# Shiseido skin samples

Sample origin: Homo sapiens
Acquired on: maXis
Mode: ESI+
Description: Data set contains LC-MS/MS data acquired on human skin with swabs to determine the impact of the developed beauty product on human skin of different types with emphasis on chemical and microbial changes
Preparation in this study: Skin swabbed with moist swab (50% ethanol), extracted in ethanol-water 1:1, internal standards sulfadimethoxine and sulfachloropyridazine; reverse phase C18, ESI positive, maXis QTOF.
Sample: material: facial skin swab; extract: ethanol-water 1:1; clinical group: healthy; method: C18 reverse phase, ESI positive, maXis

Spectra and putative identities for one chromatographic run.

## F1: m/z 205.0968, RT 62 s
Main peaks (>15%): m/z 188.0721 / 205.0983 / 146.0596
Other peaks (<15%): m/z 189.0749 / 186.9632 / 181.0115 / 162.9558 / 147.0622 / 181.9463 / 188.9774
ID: Best structure, with high confidence: Tryptophan, NC(Cc1c[nH]c2ccccc12)C(=O)O (C11H12N2O2, [M+H]+). Class: Indoles and derivatives. (p = 0.93).
Fragment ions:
  m/z 146.0596 C9H8NO+ loss of C2H5NO
  m/z 188.0721 C11H10NO2+ loss of NH3
  m/z 205.0983 precursor
Chance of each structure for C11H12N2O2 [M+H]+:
  Tryptophan, NC(Cc1c[nH]c2ccccc12)C(=O)O 0.93
  something else 0.07

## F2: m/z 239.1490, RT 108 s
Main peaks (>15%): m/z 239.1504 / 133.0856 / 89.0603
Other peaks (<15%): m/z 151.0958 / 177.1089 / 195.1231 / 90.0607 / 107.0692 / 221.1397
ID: Best structure, with high confidence: pentaethylene glycol, OCCOCCOCCOCCOCCO (C10H22O6, [M+H]+). (p = 0.92).
Fragment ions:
  m/z 89.0603 C4H9O2+ (piece *CCOCCO)
  m/z 107.0692 C4H11O3+ (piece *OCCOCCO)
  m/z 133.0856 C6H13O3+ (piece *CCOCCOCCO)
  m/z 151.0958 C6H15O4+ (piece *OCCOCCOCCO)
  m/z 195.1231 C8H19O5+ loss of C2H4O
  m/z 221.1397 C10H21O5+ loss of H2O
  m/z 239.1504 precursor
Chance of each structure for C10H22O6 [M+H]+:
  pentaethylene glycol, OCCOCCOCCOCCOCCO 0.92
  something else 0.08

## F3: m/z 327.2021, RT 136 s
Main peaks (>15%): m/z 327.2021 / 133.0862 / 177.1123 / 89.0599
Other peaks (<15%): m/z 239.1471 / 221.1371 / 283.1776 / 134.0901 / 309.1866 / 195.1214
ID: The ion is C14H31O8+. (p = 1.00).
Fragment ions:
  m/z 89.0599 C4H9O2+
  m/z 133.0862 C6H13O3+
  m/z 177.1123 C8H17O4+
  m/z 195.1214 C8H19O5+
  m/z 221.1371 C10H21O5+
  m/z 239.1471 C10H23O6+ loss of C4H8O2
  m/z 283.1776 C12H27O7+ loss of C2H4O
  m/z 327.2021 precursor

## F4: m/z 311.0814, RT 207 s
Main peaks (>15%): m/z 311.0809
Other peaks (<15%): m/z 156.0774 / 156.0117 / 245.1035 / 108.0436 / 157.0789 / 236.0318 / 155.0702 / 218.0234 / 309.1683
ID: [M+H]+ of Sulfadimethoxine (C12H14N4O4S); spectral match. COc1cc(NS(=O)(=O)c2ccc(N)cc2)nc(OC)n1.
Fragment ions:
  m/z 108.0436 C6H6NO+
  m/z 156.0117 C6H6NO2S+ (piece *S(=O)(=O)c1ccc(N)cc1)
  m/z 156.0774 C6H10N3O2+ (piece *Nc1cc(OC)nc(OC)n1)
  m/z 218.0234 C6H8N3O4S+ (piece *S(=O)(=O)Nc1cc(OC)nc(OC)n1)
  m/z 245.1035 C12H13N4O2+ loss of H2O2S
  m/z 311.0809 precursor

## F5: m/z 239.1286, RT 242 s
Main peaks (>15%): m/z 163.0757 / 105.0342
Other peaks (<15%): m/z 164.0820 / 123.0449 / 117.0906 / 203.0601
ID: Ion C13H19O4+, likely [M+H]+ of C13H18O4; structure open. (p = 0.98).
Fragment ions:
  m/z 105.0342 C7H5O+
  m/z 117.0906 C6H13O2+
  m/z 123.0449 C7H7O2+
  m/z 163.0757 C10H11O2+ loss of C3H8O2
Chance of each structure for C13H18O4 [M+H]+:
  1-(2-hydroxypropoxy)propan-2-yl benzoate, CC(O)COCC(C)OC(=O)c1ccccc1 0.30
  3-(3-hydroxypropoxy)propyl benzoate, O=C(OCCCOCCCO)c1ccccc1 0.12
  2-(2-hydroxypropoxy)propyl benzoate, CC(O)COC(C)COC(=O)c1ccccc1 0.06
  1-(1-hydroxypropan-2-yloxy)propan-2-yl benzoate, CC(CO)OCC(C)OC(=O)c1ccccc1 0.06
  2-(1-hydroxypropan-2-yloxy)propyl benzoate, CC(CO)OC(C)COC(=O)c1ccccc1 0.03
  something else 0.43

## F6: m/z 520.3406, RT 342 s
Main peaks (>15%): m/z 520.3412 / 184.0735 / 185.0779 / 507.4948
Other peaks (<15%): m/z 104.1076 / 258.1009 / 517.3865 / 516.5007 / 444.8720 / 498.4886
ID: Lipid: LPC 18:2 (C26H50NO7P, [M+H]+).
Fragment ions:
  m/z 104.1076 C5H14NO+
  m/z 184.0735 C5H15NO4P+
  m/z 520.3412 precursor

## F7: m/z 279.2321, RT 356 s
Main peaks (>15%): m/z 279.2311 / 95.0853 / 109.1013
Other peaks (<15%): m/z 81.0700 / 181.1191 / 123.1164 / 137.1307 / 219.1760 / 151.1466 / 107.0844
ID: The ion is C18H31O2+. (p = 0.99).
Fragment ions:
  m/z 81.0700 C6H9+
  m/z 95.0853 C7H11+
  m/z 107.0844 C8H11+
  m/z 109.1013 C8H13+
  m/z 123.1164 C9H15+
  m/z 137.1307 C10H17+
  m/z 151.1466 C11H19+
  m/z 219.1760 C15H23O+ loss of C3H8O
  m/z 279.2311 precursor

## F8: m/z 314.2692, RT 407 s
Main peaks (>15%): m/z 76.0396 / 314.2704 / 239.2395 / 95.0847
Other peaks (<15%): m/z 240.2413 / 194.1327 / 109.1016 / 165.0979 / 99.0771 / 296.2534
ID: N-palmitoylglycine, CCCCCCCCCCCCCCCC(=O)NCC(=O)O or a close isomer (C18H35NO3, [M+H]+). (p = 0.95).
Fragment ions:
  m/z 76.0396 C2H6NO2+
  m/z 95.0847 C7H11+
  m/z 109.1016 C8H13+
  m/z 239.2395 C16H31O+ loss of C2H5NO2
  m/z 314.2704 precursor
Chance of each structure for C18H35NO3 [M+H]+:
  N-palmitoylglycine, CCCCCCCCCCCCCCCC(=O)NCC(=O)O 0.95
  something else 0.05

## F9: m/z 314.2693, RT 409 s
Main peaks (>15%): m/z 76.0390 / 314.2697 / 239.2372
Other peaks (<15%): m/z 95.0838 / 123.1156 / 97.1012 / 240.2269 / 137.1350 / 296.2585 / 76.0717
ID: Tentative: N-palmitoylglycine (C18H35NO3, [M+H]+), CCCCCCCCCCCCCCCC(=O)NCC(=O)O, or a close isomer. Chain isomers are possible.
Fragment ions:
  m/z 76.0390 C2H6NO2+
  m/z 95.0838 C7H11+
  m/z 97.1012 C7H13+
  m/z 123.1156 C9H15+
  m/z 239.2372 C16H31O+ loss of C2H5NO2
  m/z 296.2585 C18H34NO2+ loss of H2O
  m/z 314.2697 precursor

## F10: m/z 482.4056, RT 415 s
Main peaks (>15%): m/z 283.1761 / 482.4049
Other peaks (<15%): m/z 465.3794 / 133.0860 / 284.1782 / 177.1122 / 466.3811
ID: Ion C25H56NO7+, likely [M+NH4]+ of C25H52O7; structure open. (p = 0.97).
Fragment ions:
  m/z 283.1761 C12H27O7+
  m/z 465.3794 C25H53O7+ loss of NH3
  m/z 482.4049 precursor
Chance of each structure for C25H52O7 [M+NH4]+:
  CCCCCCCCCCCCCOCCOCCOCCOCCOCCOCCO 0.30
  CCCCCCCCCCCC(C)OCCOCCOCCOCCOCCOCCO (in silico) 0.06
  CCCCCCC(CCCCC)COCCOCCOCCOCCOCCOCCO 0.03
  something else 0.61

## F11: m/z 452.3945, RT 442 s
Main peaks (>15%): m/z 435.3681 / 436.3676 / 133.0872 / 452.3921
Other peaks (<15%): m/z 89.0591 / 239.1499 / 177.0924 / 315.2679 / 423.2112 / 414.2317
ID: The ion is C24H54NO6+. (p = 0.99).
Fragment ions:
  m/z 239.1499 C10H23O6+
  m/z 435.3681 C24H51O6+ loss of NH3
  m/z 436.3676 C23H50NO6+ loss of CH4
  m/z 452.3921 precursor

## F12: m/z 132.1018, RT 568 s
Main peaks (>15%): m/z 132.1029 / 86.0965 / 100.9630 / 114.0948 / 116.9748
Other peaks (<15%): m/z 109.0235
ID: Ion C6H14NO2+, likely [M+H]+ of C6H13NO2; structure open. (p = 0.91).
Fragment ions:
  m/z 86.0965 C5H12N+ loss of CH2O2
  m/z 132.1029 precursor
Chance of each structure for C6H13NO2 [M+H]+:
  Leucine, CC(C)CC(N)C(=O)O 0.04
  CCC(O)CN(C)C=O (in silico) 0.04
  Isoleucine, CCC(C)C(N)C(=O)O 0.03
  something else 0.89

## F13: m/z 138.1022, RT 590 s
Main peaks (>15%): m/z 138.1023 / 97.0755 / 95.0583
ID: The ion is C7H12N3+. (p = 0.94).
Fragment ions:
  m/z 97.0755 C5H9N2+ loss of C2H3N
  m/z 138.1023 precursor
